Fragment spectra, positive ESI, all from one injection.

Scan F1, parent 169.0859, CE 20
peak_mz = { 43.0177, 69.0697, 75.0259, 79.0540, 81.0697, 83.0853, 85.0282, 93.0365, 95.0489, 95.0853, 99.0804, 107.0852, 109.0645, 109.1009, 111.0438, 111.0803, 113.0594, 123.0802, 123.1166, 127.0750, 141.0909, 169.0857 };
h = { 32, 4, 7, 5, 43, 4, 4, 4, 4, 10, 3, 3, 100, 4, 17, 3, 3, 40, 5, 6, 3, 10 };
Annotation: Ion C9H13O3+, likely [M+H]+ of C9H12O3; structure open. tR 12.7 min.
Peak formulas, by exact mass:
169.0857 precursor
127.0750 C7H11O2+
123.0802 C8H11O+
111.0438 C6H7O2+
109.0645 C7H9O+
95.0853 C7H11+
81.0697 C6H9+
79.0540 C6H7+
43.0177 C2H3O+
Candidates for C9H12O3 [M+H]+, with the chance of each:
3-methyl-2-(3-oxobutyl)-2H-furan-5-one, CC(=O)CCC1OC(=O)C=C1C: 0.27
3,5-dimethyl-5-(2-oxopropyl)furan-2-one, CC(=O)CC1(C)C=C(C)C(=O)O1: 0.14
CC(=O)CCC1=C(C)COC1=O (in silico): 0.05
something else: 0.54

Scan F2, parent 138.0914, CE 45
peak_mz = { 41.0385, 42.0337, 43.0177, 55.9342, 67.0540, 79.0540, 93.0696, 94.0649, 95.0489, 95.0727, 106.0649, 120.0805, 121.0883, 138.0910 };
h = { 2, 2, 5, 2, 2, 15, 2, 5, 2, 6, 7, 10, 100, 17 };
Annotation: Ion formula C8H12NO+; adduct and structure open. tR 12.9 min.
Peak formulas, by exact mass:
138.0910 precursor
121.0883 C8H11N+•
120.0805 C8H10N+
106.0649 C7H8N+
94.0649 C6H8N+
79.0540 C6H7+
43.0177 C2H3O+
Candidates, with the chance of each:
2,4,6-Trimethylpyridine 1-oxide, Cc1cc(C)[n+]([O-])c(C)c1 as [M+H]+: 0.17
1-hydroxy-2,3,6-trimethylpyridin-1-ium, Cc1ccc(C)[n+](O)c1C as [M]+: 0.06
something else: 0.77

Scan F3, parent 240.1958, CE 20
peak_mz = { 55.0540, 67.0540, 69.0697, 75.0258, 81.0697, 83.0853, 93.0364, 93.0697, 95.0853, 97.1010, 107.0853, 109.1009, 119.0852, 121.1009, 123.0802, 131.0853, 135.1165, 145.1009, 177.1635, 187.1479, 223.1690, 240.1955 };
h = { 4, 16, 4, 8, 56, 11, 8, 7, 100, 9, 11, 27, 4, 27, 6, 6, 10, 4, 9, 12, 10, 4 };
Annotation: Not annotated. tR 12.9 min.

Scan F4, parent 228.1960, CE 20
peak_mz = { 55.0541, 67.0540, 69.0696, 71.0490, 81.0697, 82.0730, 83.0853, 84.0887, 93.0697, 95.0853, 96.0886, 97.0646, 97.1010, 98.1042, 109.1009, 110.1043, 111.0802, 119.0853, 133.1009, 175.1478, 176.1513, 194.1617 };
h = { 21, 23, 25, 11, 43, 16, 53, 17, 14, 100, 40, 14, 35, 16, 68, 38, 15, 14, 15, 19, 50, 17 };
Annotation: Ion formula C13H26NO2+; adduct and structure open. tR 12.8 min.
Peak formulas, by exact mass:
175.1478 C13H19+
133.1009 C10H13+
119.0853 C9H11+
111.0802 C7H11O+
109.1009 C8H13+
97.1010 C7H13+
97.0646 C6H9O+
95.0853 C7H11+
93.0697 C7H9+
83.0853 C6H11+
81.0697 C6H9+
71.0490 C4H7O+
69.0696 C5H9+
67.0540 C5H7+
55.0541 C4H7+

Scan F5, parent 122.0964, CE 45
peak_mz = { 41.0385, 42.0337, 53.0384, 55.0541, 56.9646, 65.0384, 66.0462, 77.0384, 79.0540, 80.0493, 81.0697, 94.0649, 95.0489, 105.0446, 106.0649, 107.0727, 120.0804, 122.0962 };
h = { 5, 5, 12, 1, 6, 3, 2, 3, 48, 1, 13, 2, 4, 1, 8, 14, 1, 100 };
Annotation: Ion C8H12N+, likely [M+H]+ of C8H11N; structure open. Class: Pyridines and derivatives. tR 12.7 min.
Peak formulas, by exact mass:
122.0962 precursor
107.0727 C7H9N+•
106.0649 C7H8N+
81.0697 C6H9+
79.0540 C6H7+
77.0384 C6H5+
65.0384 C5H5+
53.0384 C4H5+
42.0337 C2H4N+
41.0385 C3H5+
Candidates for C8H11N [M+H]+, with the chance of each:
2,4,6-Trimethylpyridine, Cc1cc(C)nc(C)c1: 0.57
2,3,6-trimethylpyridine, Cc1ccc(C)c(C)n1: 0.05
something else: 0.38

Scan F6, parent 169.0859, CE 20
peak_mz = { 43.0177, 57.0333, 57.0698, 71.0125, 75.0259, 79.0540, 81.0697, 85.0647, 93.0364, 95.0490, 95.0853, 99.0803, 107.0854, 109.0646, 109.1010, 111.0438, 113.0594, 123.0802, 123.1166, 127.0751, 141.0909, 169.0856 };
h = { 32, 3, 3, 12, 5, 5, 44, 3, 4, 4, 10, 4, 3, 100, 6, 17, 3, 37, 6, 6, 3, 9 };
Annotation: Ion C9H13O3+, likely [M+H]+ of C9H12O3; structure open. tR 12.8 min.
Peak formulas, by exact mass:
169.0856 precursor
127.0751 C7H11O2+
123.0802 C8H11O+
111.0438 C6H7O2+
109.0646 C7H9O+
95.0853 C7H11+
95.0490 C6H7O+
81.0697 C6H9+
79.0540 C6H7+
71.0125 C3H3O2+
43.0177 C2H3O+
Candidates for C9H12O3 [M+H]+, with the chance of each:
3-methyl-2-(3-oxobutyl)-2H-furan-5-one, CC(=O)CCC1OC(=O)C=C1C: 0.27
3,5-dimethyl-5-(2-oxopropyl)furan-2-one, CC(=O)CC1(C)C=C(C)C(=O)O1: 0.14
CC(=O)CCC1=C(C)COC1=O (in silico): 0.05
something else: 0.54

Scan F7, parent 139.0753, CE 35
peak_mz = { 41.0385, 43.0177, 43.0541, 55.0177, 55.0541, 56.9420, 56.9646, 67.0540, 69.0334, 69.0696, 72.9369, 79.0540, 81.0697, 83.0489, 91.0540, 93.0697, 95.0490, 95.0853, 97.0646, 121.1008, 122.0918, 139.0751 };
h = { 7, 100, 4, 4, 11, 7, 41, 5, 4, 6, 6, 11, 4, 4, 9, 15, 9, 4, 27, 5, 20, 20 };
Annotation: Ion C8H11O2+, likely [M+H]+ of C8H10O2; structure open. tR 12.6 min.
Peak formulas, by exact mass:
139.0751 precursor
97.0646 C6H9O+
95.0853 C7H11+
95.0490 C6H7O+
93.0697 C7H9+
91.0540 C7H7+
83.0489 C5H7O+
79.0540 C6H7+
69.0696 C5H9+
67.0540 C5H7+
55.0541 C4H7+
55.0177 C3H3O+
43.0541 C3H7+
43.0177 C2H3O+
41.0385 C3H5+
Candidates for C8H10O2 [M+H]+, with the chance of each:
3-Acetyl-2,5-dimethylfuran, CC(=O)c1cc(C)oc1C: 0.36
2-Acetyl-3,5-dimethylfuran, CC(=O)c1oc(C)cc1C: 0.04
1-(4-methylfuran-2-yl)propan-2-one, CC(=O)Cc1cc(C)co1: 0.03
something else: 0.57

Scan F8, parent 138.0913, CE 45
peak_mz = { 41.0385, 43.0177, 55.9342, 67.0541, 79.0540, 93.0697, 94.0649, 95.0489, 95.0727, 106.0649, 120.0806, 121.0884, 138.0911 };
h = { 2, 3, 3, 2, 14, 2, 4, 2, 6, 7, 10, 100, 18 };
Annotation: Ion formula C8H12NO+; adduct and structure open. tR 12.7 min.
Peak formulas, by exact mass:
138.0911 precursor
121.0884 C8H11N+•
120.0806 C8H10N+
106.0649 C7H8N+
94.0649 C6H8N+
79.0540 C6H7+
Candidates, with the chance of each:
2,4,6-Trimethylpyridine 1-oxide, Cc1cc(C)[n+]([O-])c(C)c1 as [M+H]+: 0.17
1-hydroxy-2,3,6-trimethylpyridin-1-ium, Cc1ccc(C)[n+](O)c1C as [M]+: 0.06
something else: 0.77

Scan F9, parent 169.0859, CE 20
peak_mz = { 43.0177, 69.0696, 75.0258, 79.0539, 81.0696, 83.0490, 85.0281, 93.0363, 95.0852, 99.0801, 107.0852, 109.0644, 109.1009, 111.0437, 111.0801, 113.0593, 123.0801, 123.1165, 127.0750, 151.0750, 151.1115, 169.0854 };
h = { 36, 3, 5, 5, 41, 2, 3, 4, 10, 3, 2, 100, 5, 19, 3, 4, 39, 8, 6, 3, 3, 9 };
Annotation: Ion formula C9H13O3+; adduct and structure open. tR 12.5 min.
Peak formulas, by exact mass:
169.0854 precursor
127.0750 C7H11O2+
123.0801 C8H11O+
111.0437 C6H7O2+
109.0644 C7H9O+
95.0852 C7H11+
81.0696 C6H9+
79.0539 C6H7+
43.0177 C2H3O+

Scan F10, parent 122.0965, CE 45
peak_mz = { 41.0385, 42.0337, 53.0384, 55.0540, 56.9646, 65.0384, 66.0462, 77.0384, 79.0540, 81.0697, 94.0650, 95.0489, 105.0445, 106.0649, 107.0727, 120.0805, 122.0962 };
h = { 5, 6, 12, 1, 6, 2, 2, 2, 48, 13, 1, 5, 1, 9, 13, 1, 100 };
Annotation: Ion C8H12N+, likely [M+H]+ of C8H11N; structure open. tR 12.6 min.
Peak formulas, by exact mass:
122.0962 precursor
107.0727 C7H9N+•
106.0649 C7H8N+
81.0697 C6H9+
79.0540 C6H7+
77.0384 C6H5+
65.0384 C5H5+
53.0384 C4H5+
42.0337 C2H4N+
41.0385 C3H5+
Candidates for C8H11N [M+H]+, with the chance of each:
2,4,6-Trimethylpyridine, Cc1cc(C)nc(C)c1: 0.57
2,3,6-trimethylpyridine, Cc1ccc(C)c(C)n1: 0.05
something else: 0.38

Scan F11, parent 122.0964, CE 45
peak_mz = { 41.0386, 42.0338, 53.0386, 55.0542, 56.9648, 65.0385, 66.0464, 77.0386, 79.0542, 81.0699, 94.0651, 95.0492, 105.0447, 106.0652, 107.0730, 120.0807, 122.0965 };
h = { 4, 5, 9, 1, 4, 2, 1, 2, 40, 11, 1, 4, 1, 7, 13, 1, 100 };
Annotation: Ion C8H12N+, likely [M+H]+ of C8H11N; structure open. tR 12.8 min.
Peak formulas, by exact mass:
122.0965 precursor
107.0730 C7H9N+•
106.0652 C7H8N+
81.0699 C6H9+
79.0542 C6H7+
77.0386 C6H5+
65.0385 C5H5+
53.0386 C4H5+
42.0338 C2H4N+
41.0386 C3H5+
Candidates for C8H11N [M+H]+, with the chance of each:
2,4,6-Trimethylpyridine, Cc1cc(C)nc(C)c1: 0.57
2,3,6-trimethylpyridine, Cc1ccc(C)c(C)n1: 0.05
something else: 0.38

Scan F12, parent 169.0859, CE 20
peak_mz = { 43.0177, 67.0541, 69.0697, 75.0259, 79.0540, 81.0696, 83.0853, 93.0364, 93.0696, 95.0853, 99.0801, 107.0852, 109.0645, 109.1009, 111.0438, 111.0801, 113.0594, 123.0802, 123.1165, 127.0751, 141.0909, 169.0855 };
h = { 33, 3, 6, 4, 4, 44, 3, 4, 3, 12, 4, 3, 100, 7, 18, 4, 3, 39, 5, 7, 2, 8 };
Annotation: Ion C9H13O3+, likely [M+H]+ of C9H12O3; structure open. tR 12.6 min.
Peak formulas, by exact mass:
169.0855 precursor
127.0751 C7H11O2+
123.0802 C8H11O+
111.0438 C6H7O2+
109.0645 C7H9O+
95.0853 C7H11+
81.0696 C6H9+
79.0540 C6H7+
69.0697 C5H9+
43.0177 C2H3O+
Candidates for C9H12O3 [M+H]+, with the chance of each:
3-methyl-2-(3-oxobutyl)-2H-furan-5-one, CC(=O)CCC1OC(=O)C=C1C: 0.27
3,5-dimethyl-5-(2-oxopropyl)furan-2-one, CC(=O)CC1(C)C=C(C)C(=O)O1: 0.14
CC(=O)CCC1=C(C)COC1=O (in silico): 0.05
something else: 0.54

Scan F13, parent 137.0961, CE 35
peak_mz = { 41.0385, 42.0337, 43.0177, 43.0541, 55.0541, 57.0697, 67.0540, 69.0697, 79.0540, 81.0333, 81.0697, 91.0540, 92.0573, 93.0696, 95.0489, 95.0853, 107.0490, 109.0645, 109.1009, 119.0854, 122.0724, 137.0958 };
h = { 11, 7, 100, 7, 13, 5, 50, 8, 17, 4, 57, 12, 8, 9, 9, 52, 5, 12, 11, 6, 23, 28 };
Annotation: Ion formula C9H13O+; adduct and structure open. tR 12.9 min.
Peak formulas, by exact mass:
137.0958 precursor
122.0724 C8H10O+•
119.0854 C9H11+
109.1009 C8H13+
109.0645 C7H9O+
107.0490 C7H7O+
95.0853 C7H11+
95.0489 C6H7O+
93.0696 C7H9+
91.0540 C7H7+
81.0697 C6H9+
79.0540 C6H7+
69.0697 C5H9+
67.0540 C5H7+
57.0697 C4H9+
55.0541 C4H7+
43.0541 C3H7+
43.0177 C2H3O+
41.0385 C3H5+

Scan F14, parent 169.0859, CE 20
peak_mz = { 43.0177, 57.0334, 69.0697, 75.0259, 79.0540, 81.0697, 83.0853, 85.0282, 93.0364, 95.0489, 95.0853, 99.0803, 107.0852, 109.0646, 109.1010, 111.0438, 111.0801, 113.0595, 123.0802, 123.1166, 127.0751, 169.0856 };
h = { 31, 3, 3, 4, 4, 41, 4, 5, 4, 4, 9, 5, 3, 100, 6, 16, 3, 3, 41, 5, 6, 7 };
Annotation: Ion C9H13O3+, likely [M+H]+ of C9H12O3; structure open. tR 12.7 min.
Peak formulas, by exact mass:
169.0856 precursor
127.0751 C7H11O2+
123.0802 C8H11O+
111.0438 C6H7O2+
109.0646 C7H9O+
99.0803 C6H11O+
95.0853 C7H11+
85.0282 C4H5O2+
81.0697 C6H9+
43.0177 C2H3O+
Candidates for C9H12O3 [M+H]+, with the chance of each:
3-methyl-2-(3-oxobutyl)-2H-furan-5-one, CC(=O)CCC1OC(=O)C=C1C: 0.27
3,5-dimethyl-5-(2-oxopropyl)furan-2-one, CC(=O)CC1(C)C=C(C)C(=O)O1: 0.14
CC(=O)CCC1=C(C)COC1=O (in silico): 0.05
something else: 0.54

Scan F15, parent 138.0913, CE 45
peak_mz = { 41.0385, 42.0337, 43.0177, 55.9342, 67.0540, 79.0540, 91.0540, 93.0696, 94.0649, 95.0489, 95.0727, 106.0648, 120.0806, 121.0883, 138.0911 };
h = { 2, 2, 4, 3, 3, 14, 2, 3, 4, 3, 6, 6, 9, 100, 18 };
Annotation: Ion formula C8H12NO+; adduct and structure open. tR 12.8 min.
Peak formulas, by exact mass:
138.0911 precursor
121.0883 C8H11N+•
120.0806 C8H10N+
106.0648 C7H8N+
94.0649 C6H8N+
79.0540 C6H7+
43.0177 C2H3O+
Candidates, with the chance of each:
2,4,6-Trimethylpyridine 1-oxide, Cc1cc(C)[n+]([O-])c(C)c1 as [M+H]+: 0.17
1-hydroxy-2,3,6-trimethylpyridin-1-ium, Cc1ccc(C)[n+](O)c1C as [M]+: 0.06
something else: 0.77

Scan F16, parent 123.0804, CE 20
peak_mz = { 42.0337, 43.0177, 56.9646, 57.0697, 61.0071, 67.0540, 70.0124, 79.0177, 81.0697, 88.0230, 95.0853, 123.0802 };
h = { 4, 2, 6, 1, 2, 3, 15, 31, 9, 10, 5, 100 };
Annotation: Ion C8H11O+, likely [M+H]+ of C8H10O; structure open. tR 12.7 min.
Peak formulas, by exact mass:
123.0802 precursor
95.0853 C7H11+
81.0697 C6H9+
79.0177 C5H3O+
67.0540 C5H7+
43.0177 C2H3O+

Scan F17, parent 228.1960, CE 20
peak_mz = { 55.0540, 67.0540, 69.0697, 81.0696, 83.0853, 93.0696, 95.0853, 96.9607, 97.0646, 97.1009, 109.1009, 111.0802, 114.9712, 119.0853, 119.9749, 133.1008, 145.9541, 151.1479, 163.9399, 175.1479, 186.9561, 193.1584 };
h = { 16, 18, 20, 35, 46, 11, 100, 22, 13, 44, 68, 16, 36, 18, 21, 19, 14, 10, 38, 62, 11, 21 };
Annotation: Ion formula C13H26NO2+; adduct and structure open. tR 12.8 min.
Peak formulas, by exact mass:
193.1584 C13H21O+
175.1479 C13H19+
151.1479 C11H19+
133.1008 C10H13+
119.0853 C9H11+
111.0802 C7H11O+
109.1009 C8H13+
97.1009 C7H13+
97.0646 C6H9O+
95.0853 C7H11+
93.0696 C7H9+
83.0853 C6H11+
81.0696 C6H9+
69.0697 C5H9+
67.0540 C5H7+
55.0540 C4H7+

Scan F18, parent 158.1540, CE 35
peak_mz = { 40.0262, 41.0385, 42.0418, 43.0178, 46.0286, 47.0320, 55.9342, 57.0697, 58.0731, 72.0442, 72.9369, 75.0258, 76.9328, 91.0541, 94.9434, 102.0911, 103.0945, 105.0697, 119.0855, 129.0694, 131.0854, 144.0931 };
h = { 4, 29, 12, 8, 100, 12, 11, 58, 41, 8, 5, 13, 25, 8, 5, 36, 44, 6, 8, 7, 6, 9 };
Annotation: Ion C9H20NO+, likely [M+H]+ of C9H19NO; structure open. tR 12.9 min.
Peak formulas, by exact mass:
102.0911 C5H12NO+
72.0442 C3H6NO+
57.0697 C4H9+
46.0286 CH4NO+
43.0178 C2H3O+
41.0385 C3H5+

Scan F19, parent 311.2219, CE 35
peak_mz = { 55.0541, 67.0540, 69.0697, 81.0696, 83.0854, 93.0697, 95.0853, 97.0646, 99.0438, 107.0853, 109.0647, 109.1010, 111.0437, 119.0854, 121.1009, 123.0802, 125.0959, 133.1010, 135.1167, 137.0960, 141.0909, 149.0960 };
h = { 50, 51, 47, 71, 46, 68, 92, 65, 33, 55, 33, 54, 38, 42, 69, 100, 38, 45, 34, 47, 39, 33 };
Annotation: Ion C18H31O4+, likely [M+H]+ of C18H30O4; structure open. tR 12.6 min.
Peak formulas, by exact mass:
149.0960 C10H13O+
141.0909 C8H13O2+
137.0960 C9H13O+
135.1167 C10H15+
133.1010 C10H13+
125.0959 C8H13O+
123.0802 C8H11O+
121.1009 C9H13+
119.0854 C9H11+
111.0437 C6H7O2+
109.1010 C8H13+
109.0647 C7H9O+
107.0853 C8H11+
99.0438 C5H7O2+
97.0646 C6H9O+
95.0853 C7H11+
93.0697 C7H9+
83.0854 C6H11+
81.0696 C6H9+
69.0697 C5H9+
67.0540 C5H7+
55.0541 C4H7+
Candidates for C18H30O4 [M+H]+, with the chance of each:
Sterebin A, CC(=O)C=CC1C(C)(O)C(O)C(O)C2C(C)(C)CCCC21C: 0.32
CCC1=C(C)CCC2(O1)OC(C(C)C(=O)OC)C(C)CC2C: 0.10
COC(=O)C=CC(C)=CCC(O)C(C)=CCCC(C)C(C)O: 0.04
Hatermadioxin A, CCC=CC(CC)CC1(CC)C=C(CC)C(CC(=O)O)OO1: 0.04
something else: 0.50

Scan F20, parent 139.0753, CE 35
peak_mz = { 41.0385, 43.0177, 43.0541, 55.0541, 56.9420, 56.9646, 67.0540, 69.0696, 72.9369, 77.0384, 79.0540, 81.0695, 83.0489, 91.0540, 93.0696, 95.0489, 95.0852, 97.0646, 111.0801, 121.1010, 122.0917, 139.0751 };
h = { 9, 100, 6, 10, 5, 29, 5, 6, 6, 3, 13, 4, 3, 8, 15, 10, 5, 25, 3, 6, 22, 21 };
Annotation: Ion C8H11O2+, likely [M+H]+ of C8H10O2; structure open. tR 12.7 min.
Peak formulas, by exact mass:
139.0751 precursor
97.0646 C6H9O+
95.0852 C7H11+
95.0489 C6H7O+
93.0696 C7H9+
91.0540 C7H7+
79.0540 C6H7+
69.0696 C5H9+
67.0540 C5H7+
55.0541 C4H7+
43.0541 C3H7+
43.0177 C2H3O+
41.0385 C3H5+
Candidates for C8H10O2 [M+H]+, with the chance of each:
3-Acetyl-2,5-dimethylfuran, CC(=O)c1cc(C)oc1C: 0.36
2-Acetyl-3,5-dimethylfuran, CC(=O)c1oc(C)cc1C: 0.04
1-(4-methylfuran-2-yl)propan-2-one, CC(=O)Cc1cc(C)co1: 0.03
something else: 0.57

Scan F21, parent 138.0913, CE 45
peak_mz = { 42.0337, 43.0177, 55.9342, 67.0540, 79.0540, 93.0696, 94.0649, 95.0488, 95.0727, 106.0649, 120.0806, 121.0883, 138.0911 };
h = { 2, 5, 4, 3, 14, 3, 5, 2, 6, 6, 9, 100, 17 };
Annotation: Ion formula C8H12NO+; adduct and structure open. tR 12.6 min.
Peak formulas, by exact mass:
138.0911 precursor
121.0883 C8H11N+•
120.0806 C8H10N+
106.0649 C7H8N+
94.0649 C6H8N+
79.0540 C6H7+
43.0177 C2H3O+
Candidates, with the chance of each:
2,4,6-Trimethylpyridine 1-oxide, Cc1cc(C)[n+]([O-])c(C)c1 as [M+H]+: 0.17
1-hydroxy-2,3,6-trimethylpyridin-1-ium, Cc1ccc(C)[n+](O)c1C as [M]+: 0.06
something else: 0.77

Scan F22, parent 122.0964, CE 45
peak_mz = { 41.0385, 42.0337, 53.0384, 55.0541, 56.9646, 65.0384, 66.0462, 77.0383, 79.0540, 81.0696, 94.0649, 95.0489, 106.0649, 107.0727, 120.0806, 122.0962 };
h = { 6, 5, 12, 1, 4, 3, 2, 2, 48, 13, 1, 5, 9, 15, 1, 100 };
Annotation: Ion C8H12N+, likely [M+H]+ of C8H11N; structure open. tR 12.8 min.
Peak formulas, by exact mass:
122.0962 precursor
107.0727 C7H9N+•
106.0649 C7H8N+
81.0696 C6H9+
79.0540 C6H7+
65.0384 C5H5+
53.0384 C4H5+
42.0337 C2H4N+
41.0385 C3H5+
Candidates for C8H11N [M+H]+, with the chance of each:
2,4,6-Trimethylpyridine, Cc1cc(C)nc(C)c1: 0.57
2,3,6-trimethylpyridine, Cc1ccc(C)c(C)n1: 0.05
something else: 0.38

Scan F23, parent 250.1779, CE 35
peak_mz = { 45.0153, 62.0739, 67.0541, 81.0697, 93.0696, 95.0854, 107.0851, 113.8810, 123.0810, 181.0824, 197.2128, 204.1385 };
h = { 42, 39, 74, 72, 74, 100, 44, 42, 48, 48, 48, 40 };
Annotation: Ion formula C13H25NNaO2+; adduct and structure open. This ion alone may not settle the call. tR 12.7 min.
Peak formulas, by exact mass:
123.0810 C8H11O+
107.0851 C8H11+
95.0854 C7H11+
93.0696 C7H9+
81.0697 C6H9+
67.0541 C5H7+

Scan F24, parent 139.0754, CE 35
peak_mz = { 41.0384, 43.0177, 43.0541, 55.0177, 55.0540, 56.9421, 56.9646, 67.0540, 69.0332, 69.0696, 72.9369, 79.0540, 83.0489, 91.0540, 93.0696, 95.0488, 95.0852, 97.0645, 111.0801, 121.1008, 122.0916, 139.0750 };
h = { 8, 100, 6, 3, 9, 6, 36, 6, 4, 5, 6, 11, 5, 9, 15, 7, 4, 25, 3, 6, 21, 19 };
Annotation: Ion C8H11O2+, likely [M+H]+ of C8H10O2; structure open. tR 12.5 min.
Peak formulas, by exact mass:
139.0750 precursor
97.0645 C6H9O+
95.0852 C7H11+
95.0488 C6H7O+
93.0696 C7H9+
91.0540 C7H7+
83.0489 C5H7O+
79.0540 C6H7+
69.0696 C5H9+
67.0540 C5H7+
55.0540 C4H7+
43.0541 C3H7+
43.0177 C2H3O+
41.0384 C3H5+
Candidates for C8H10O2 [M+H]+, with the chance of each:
3-Acetyl-2,5-dimethylfuran, CC(=O)c1cc(C)oc1C: 0.36
2-Acetyl-3,5-dimethylfuran, CC(=O)c1oc(C)cc1C: 0.04
1-(4-methylfuran-2-yl)propan-2-one, CC(=O)Cc1cc(C)co1: 0.03
something else: 0.57

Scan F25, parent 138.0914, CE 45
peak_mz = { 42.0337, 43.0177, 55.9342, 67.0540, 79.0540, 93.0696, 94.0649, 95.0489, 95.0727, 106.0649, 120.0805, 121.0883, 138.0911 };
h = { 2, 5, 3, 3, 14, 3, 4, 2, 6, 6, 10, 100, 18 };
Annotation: Ion formula C8H12NO+; adduct and structure open. tR 12.5 min.
Peak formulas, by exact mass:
138.0911 precursor
121.0883 C8H11N+•
120.0805 C8H10N+
106.0649 C7H8N+
94.0649 C6H8N+
79.0540 C6H7+
43.0177 C2H3O+
Candidates, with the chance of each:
2,4,6-Trimethylpyridine 1-oxide, Cc1cc(C)[n+]([O-])c(C)c1 as [M+H]+: 0.17
1-hydroxy-2,3,6-trimethylpyridin-1-ium, Cc1ccc(C)[n+](O)c1C as [M]+: 0.06
something else: 0.77

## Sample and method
Organism or sample type: Homo sapiens
MS platform: Thermo Orbitrap Fusion Lumos Tribrid
Health: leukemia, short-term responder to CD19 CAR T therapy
Method: reversed-phase positive mode
Treatment: rapamycin (mTOR inhibitor)
Material: CAR-T cells
Run details: outcome: Short term responders
Title: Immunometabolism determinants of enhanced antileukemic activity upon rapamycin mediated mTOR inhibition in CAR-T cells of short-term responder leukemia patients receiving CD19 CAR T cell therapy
